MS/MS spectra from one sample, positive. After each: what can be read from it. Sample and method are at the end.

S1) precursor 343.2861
- small (<20%): 67.055 [C5H7+],69.071 [C5H9+],79.055 [C6H7+],85.102,93.070 [C7H9+],97.066 [C6H9O+],99.082,107.086 [C8H11+],111.081 [C7H11O+],111.118 [C8H15+],122.105,123.118 [C9H15+],125.096,136.120,137.133 [C10H17+],139.112 [C9H15O+],149.133 [C11H17+ (loss of C9H22O4)],150.137,151.150 [C11H19+ (loss of C9H20O4)],163.150 [C12H19+ (loss of C8H20O4)],177.164 [C13H21+ (loss of C7H18O4)],234.230,252.241,269.249 [C17H33O2+ (loss of C3H6O2)],326.278,343.285 [C20H39O4+ precursor]
- large (>20%): 81.070 [C6H9+],83.086 [C6H11+],95.086 [C7H11+],97.102 [C7H13+],109.102 [C8H13+],121.102 [C9H13+],135.117 [C10H15+],233.228 [C17H29+ (loss of C3H10O4)],251.238 [C17H31O+ (loss of C3H8O3)],325.274 [C20H37O3+ (loss of H2O)]
Assignment: Lipid MG 17:1 (C20H38O4, [M+H]+); chains and positions are not fixed. Observed at 14.2 min.

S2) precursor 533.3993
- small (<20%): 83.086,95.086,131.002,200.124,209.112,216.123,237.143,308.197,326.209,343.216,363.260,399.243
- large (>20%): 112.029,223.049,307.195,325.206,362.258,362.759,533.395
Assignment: No confident match or formula. Observed at 14.2 min.

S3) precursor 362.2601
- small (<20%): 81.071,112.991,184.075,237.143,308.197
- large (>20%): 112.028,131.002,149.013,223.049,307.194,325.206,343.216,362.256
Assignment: No confident match or formula. Observed at 14.2 min.

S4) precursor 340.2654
- small (<20%): 144.082 [C10H10N+ (loss of C13H24O)],172.076 [C11H10NO+ (loss of C12H24)],174.089,184.076 [C12H10NO+ (loss of C11H24)],186.092 [C12H12NO+ (loss of C11H22)],187.099,198.092 [C13H12NO+ (loss of C10H22)],199.098,200.107 [C13H14NO+ (loss of C10H20)],212.108,251.237
- large (>20%): 173.084,340.264 [C23H34NO+ precursor]
Assignment: Likely formula C23H33NO ([M+H]+, ion C23H34NO+). Likely class: Quinolines and derivatives. Observed at 14.3 min.
Candidates for C23H33NO [M+H]+, with the chance of each: 0.30 1-methyl-2-[(Z)-tridec-3-enyl]quinolin-4-one, CCCCCCCCCC=CCCc1cc(=O)c2ccccc2n1C; 0.06 CCCCCCCCCCC=CCc1[nH]c2ccccc2c(=O)c1C (in silico); 0.05 1-methyl-8-[(E)-tridec-2-enyl]quinolin-4-one, CCCCCCCCCCC=CCc1cccc2c(=O)ccn(C)c12; 0.59 none of these

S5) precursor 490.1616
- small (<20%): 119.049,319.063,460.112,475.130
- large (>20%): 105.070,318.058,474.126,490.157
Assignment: Unassigned. Observed at 14.3 min.

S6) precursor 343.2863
- small (<20%): 67.055 [C5H7+],69.070 [C5H9+],79.055 [C6H7+],93.070 [C7H9+],97.065 [C6H9O+],97.102 [C7H13+],107.086 [C8H11+],109.102 [C8H13+],111.081 [C7H11O+],111.118 [C8H15+],123.117 [C9H15+],137.133 [C10H17+],149.133 [C11H17+ (loss of C9H22O4)],151.149 [C11H19+ (loss of C9H20O4)],163.150 [C12H19+ (loss of C8H20O4)],234.230,252.241,326.279,343.287 [C20H39O4+ precursor]
- large (>20%): 81.070 [C6H9+],83.086 [C6H11+],95.086 [C7H11+],120.045,121.102 [C9H13+],135.118 [C10H15+],233.228 [C17H29+ (loss of C3H10O4)],251.238 [C17H31O+ (loss of C3H8O3)],325.274 [C20H37O3+ (loss of H2O)]
Assignment: Lipid MG 17:1 (C20H38O4, [M+H]+); chains and positions are not fixed. Observed at 14.4 min.

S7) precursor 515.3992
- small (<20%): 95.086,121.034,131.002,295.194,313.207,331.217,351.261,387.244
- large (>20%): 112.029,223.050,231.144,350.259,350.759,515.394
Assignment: Unknown. Observed at 14.5 min.

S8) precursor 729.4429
- small (<20%): 169.048 [C6H10NaO4+],267.194,316.110,333.115,438.326,559.309,583.381 [C30H56NaO9+ (loss of C6H10O4)]
- large (>20%): 315.105,437.324,729.437 [C36H66NaO13+ precursor]
Assignment: Likely formula C36H66O13 ([M+Na]+, ion C36H66NaO13+). Likely class: Fatty Acyls. Observed at 14.5 min.
Candidates for C36H66O13 [M+Na]+, with the chance of each: 0.19 CCCCCCCCCCCC(CC(=O)OC(CCCCCCC)CC(=O)O)OC1OC(C)C(O)C(O)C1OC1OC(C)C(O)C(O)C1O (in silico); 0.81 none of these

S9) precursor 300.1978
- small (<20%): 144.080 [C10H10N+ (loss of C9H16O2)],160.076 [C10H10NO+ (loss of C9H16O)],172.076 [C11H10NO+ (loss of C8H16O)],173.083,174.090 [C11H12NO+ (loss of C8H14O)],189.078,198.093 [C13H12NO+ (loss of C6H14O)],202.087 [C12H12NO2+ (loss of C7H14)]
- large (>20%): 188.071 [C11H10NO2+ (loss of C8H16)],300.196 [C19H26NO2+ precursor]
Assignment: Likely formula C19H25NO2 ([M+H]+, ion C19H26NO2+). Likely class: Quinolines and derivatives. Observed at 14.8 min.
Candidates for C19H25NO2 [M+H]+, with the chance of each: 0.30 1-hydroxy-3-methyl-2-[(E)-non-2-enyl]quinolin-4-one, CCCCCCC=CCc1c(C)c(=O)c2ccccc2n1O; 0.05 CCCCCCC=CCc1[nH]c2ccccc2c(=O)c1OC (in silico); 0.65 none of these

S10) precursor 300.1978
- small (<20%): 160.077 [C10H10NO+ (loss of C9H16O)],172.077 [C11H10NO+ (loss of C8H16O)],173.083,189.078,202.088 [C12H12NO2+ (loss of C7H14)]
- large (>20%): 188.071 [C11H10NO2+ (loss of C8H16)],300.197 [C19H26NO2+ precursor]
Assignment: Likely formula C19H25NO2 ([M+H]+, ion C19H26NO2+). Likely class: Quinolines and derivatives. Observed at 14.8 min.
Candidates for C19H25NO2 [M+H]+, with the chance of each: 0.30 1-hydroxy-3-methyl-2-[(E)-non-2-enyl]quinolin-4-one, CCCCCCC=CCc1c(C)c(=O)c2ccccc2n1O; 0.05 CCCCCCC=CCc1[nH]c2ccccc2c(=O)c1OC (in silico); 0.65 none of these

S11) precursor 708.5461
- small (<20%): 95.086 [C7H11+],109.102 [C8H13+],115.087,123.117 [C9H15+],126.055 [C6H8NO2+],144.066 [C6H10NO3+],191.182 [C14H23+],192.091,204.088 [C8H14NO5+],672.519,690.532 [C41H72NO7+ (loss of H2O)],691.534
- large (>20%): 162.078 [C6H12NO4+ from *C1C(N)C(O)C(O)C1(O)CO],180.087 [C6H14NO5+ from *OC1C(N)C(O)C(O)C1(O)CO],222.098 [C8H16NO6+ from *C(O)COC1C(N)C(O)C(O)C1(O)CO],708.538 [C41H74NO8+ precursor]
Assignment: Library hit: Bacteriohopanetetrol carbapseudopentose ether; C41H73NO8; [M+H]+; CC(CCC(O)C(O)C(O)COC1C(N)C(O)C(O)C1(O)CO)C1CCC2(C)C1CCC1(C)C2CCC2C3(C)CCCC(C)(C)C3CCC21C. Belongs to Lipids and lipid-like molecules / Prenol lipids. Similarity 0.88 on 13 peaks. Observed at 14.9 min.

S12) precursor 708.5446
- small (<20%): 80.050,95.086 [C7H11+],98.061,108.046,109.102 [C8H13+],115.087,123.117 [C9H15+],126.056 [C6H8NO2+],135.118,137.133 [C10H17+],144.066 [C6H10NO3+],149.133 [C11H17+],163.149 [C12H19+],181.091,186.078,191.181 [C14H23+],192.086,192.183,204.086 [C8H14NO5+],223.102,672.522,690.531 [C41H72NO7+ (loss of H2O)],691.532
- large (>20%): 162.077 [C6H12NO4+ from *C1C(N)C(O)C(O)C1(O)CO],180.088 [C6H14NO5+ from *OC1C(N)C(O)C(O)C1(O)CO],222.098 [C8H16NO6+ from *C(O)COC1C(N)C(O)C(O)C1(O)CO],708.539 [C41H74NO8+ precursor]
Assignment: C41H73NO8, seen as [M+H]+. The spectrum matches Bacteriohopanetetrol carbapseudopentose ether, CC(CCC(O)C(O)C(O)COC1C(N)C(O)C(O)C1(O)CO)C1CCC2(C)C1CCC1(C)C2CCC2C3(C)CCCC(C)(C)C3CCC21C (MSI level 2). (Prenol lipids). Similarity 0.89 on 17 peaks. Observed at 15.0 min.

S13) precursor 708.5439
- small (<20%): 72.046,81.071 [C6H9+],84.044,95.086 [C7H11+],108.046,109.102 [C8H13+],114.056,115.087,116.071 [C5H10NO2+],123.117 [C9H15+],126.055 [C6H8NO2+],137.133 [C10H17+],144.066 [C6H10NO3+],149.132 [C11H17+],163.080,163.148 [C12H19+],181.090,191.179 [C14H23+],192.088,204.088 [C8H14NO5+],222.097 [C8H16NO6+ from *C(O)COC1C(N)C(O)C(O)C1(O)CO],672.521,690.527 [C41H72NO7+ (loss of H2O)],691.532
- large (>20%): 162.077 [C6H12NO4+ from *C1C(N)C(O)C(O)C1(O)CO],180.087 [C6H14NO5+ from *OC1C(N)C(O)C(O)C1(O)CO],708.539 [C41H74NO8+ precursor]
Assignment: Level 2: Bacteriohopanetetrol carbapseudopentose ether | C41H73NO8 | [M+H]+ | CC(CCC(O)C(O)C(O)COC1C(N)C(O)C(O)C1(O)CO)C1CCC2(C)C1CCC1(C)C2CCC2C3(C)CCCC(C)(C)C3CCC21C. Belongs to Lipids and lipid-like molecules / Prenol lipids. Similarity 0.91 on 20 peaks. Observed at 15.2 min.

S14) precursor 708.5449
- small (<20%): 72.045,84.045,95.086 [C7H11+],98.061,109.101 [C8H13+],114.055,115.087,123.117 [C9H15+],126.055 [C6H8NO2+],127.039,137.134 [C10H17+],144.066 [C6H10NO3+],149.134 [C11H17+],163.080,163.149 [C12H19+],181.091,186.077,191.180 [C14H23+],192.088,204.086 [C8H14NO5+],672.518,690.528 [C41H72NO7+ (loss of H2O)],691.531
- large (>20%): 162.076 [C6H12NO4+ from *C1C(N)C(O)C(O)C1(O)CO],180.087 [C6H14NO5+ from *OC1C(N)C(O)C(O)C1(O)CO],222.097 [C8H16NO6+ from *C(O)COC1C(N)C(O)C(O)C1(O)CO],708.538 [C41H74NO8+ precursor]
Assignment: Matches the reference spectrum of Bacteriohopanetetrol carbapseudopentose ether. Formula C41H73NO8, ion [M+H]+, structure CC(CCC(O)C(O)C(O)COC1C(N)C(O)C(O)C1(O)CO)C1CCC2(C)C1CCC1(C)C2CCC2C3(C)CCCC(C)(C)C3CCC21C. (Prenol lipids). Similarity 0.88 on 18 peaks. Observed at 15.2 min.

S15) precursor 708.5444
- small (<20%): 70.065 [C4H8N+],72.045,81.072,84.045,95.086 [C7H11+],98.061,109.101 [C8H13+],114.055,115.087,116.072 [C5H10NO2+],123.117 [C9H15+],126.056 [C6H8NO2+],127.041,137.132 [C10H17+],144.066 [C6H10NO3+],149.134 [C11H17+],163.081,163.148 [C12H19+],181.090,191.180 [C14H23+],192.088,201.164,204.088 [C8H14NO5+],672.523,690.531 [C41H72NO7+ (loss of H2O)],691.530
- large (>20%): 162.077 [C6H12NO4+ from *C1C(N)C(O)C(O)C1(O)CO],180.088 [C6H14NO5+ from *OC1C(N)C(O)C(O)C1(O)CO],222.099 [C8H16NO6+ from *C(O)COC1C(N)C(O)C(O)C1(O)CO],708.539 [C41H74NO8+ precursor]
Assignment: [M+H]+, C41H73NO8, CC(CCC(O)C(O)C(O)COC1C(N)C(O)C(O)C1(O)CO)C1CCC2(C)C1CCC1(C)C2CCC2C3(C)CCCC(C)(C)C3CCC21C, Bacteriohopanetetrol carbapseudopentose ether [level 2]. Compound class: Lipids and lipid-like molecules / Prenol lipids. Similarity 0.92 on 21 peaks. Observed at 15.2 min.

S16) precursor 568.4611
- small (<20%): 81.070 [C6H9+],84.081 [C5H10N+],95.086 [C7H11+],312.299,369.356,394.368 [C25H48NO2+ (loss of C8H14O4)]
- large (>20%): 102.092 [C5H12NO+],123.118 [C9H15+],311.295 [C20H39O2+],368.353 [C23H46NO2+],568.456 [C33H62NO6+ precursor]
Assignment: Likely formula C33H61NO6 ([M+H]+, ion C33H62NO6+). Likely class: Fatty Acyls. Observed at 15.3 min.
Candidates for C33H61NO6 [M+H]+, with the chance of each: 0.22 CCCCCCCCCCCCCCCCCC(=O)OCCN1C(C)(C)CC(OC(=O)CCC(=O)O)CC1(C)C (in silico); 0.78 none of these

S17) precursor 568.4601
- small (<20%): 79.054,81.071 [C6H9+],84.081 [C5H10N+],95.087 [C7H11+],103.095,124.122,128.107 [C7H14NO+],312.298,394.369 [C25H48NO2+ (loss of C8H14O4)]
- large (>20%): 102.092 [C5H12NO+],123.118 [C9H15+],311.295 [C20H39O2+],368.352 [C23H46NO2+],369.357,568.456 [C33H62NO6+ precursor]
Assignment: Likely formula C33H61NO6 ([M+H]+, ion C33H62NO6+). Likely class: Fatty Acyls. Observed at 15.3 min.
Candidates for C33H61NO6 [M+H]+, with the chance of each: 0.22 CCCCCCCCCCCCCCCCCC(=O)OCCN1C(C)(C)CC(OC(=O)CCC(=O)O)CC1(C)C (in silico); 0.78 none of these

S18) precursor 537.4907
- small (<20%): 81.071 [C6H9+],83.086 [C6H11+],85.102 [C6H13+],95.086 [C7H11+],97.065 [C6H9O+],97.102 [C7H13+],107.087 [C8H11+],109.102 [C8H13+],111.082 [C7H11O+],111.118 [C8H15+],121.102 [C9H13+],123.117 [C9H15+],125.096 [C8H13O+],129.092 [C7H13O2+],135.118 [C10H15+],139.112 [C9H15O+],143.107 [C8H15O2+],149.133 [C11H17+],153.128 [C10H17O+],157.123 [C9H17O2+],163.149 [C12H19+],167.144 [C11H19O+],171.138 [C10H19O2+],177.165 [C13H21+],181.160 [C12H21O+],185.155 [C11H21O2+],199.171 [C12H23O2+],213.186 [C13H25O2+],234.231,252.241,270.252,300.196,501.468 [C34H61O2+ (loss of 2 H2O)]
- large (>20%): 233.227 [C17H29+],251.237 [C17H31O+],269.248 [C17H33O2+]
Assignment: The ion is C34H65O4+. Likely class: Fatty Acyls. Observed at 15.5 min.

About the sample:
Source: Burkholderia
Mass spectrometer: impact
Medium: LB
Extract: ethyl acetate
Time: 24 h
Strain: Burkholderia multivorans CF-1
Dataset: Burkholderia trimethoprim LB
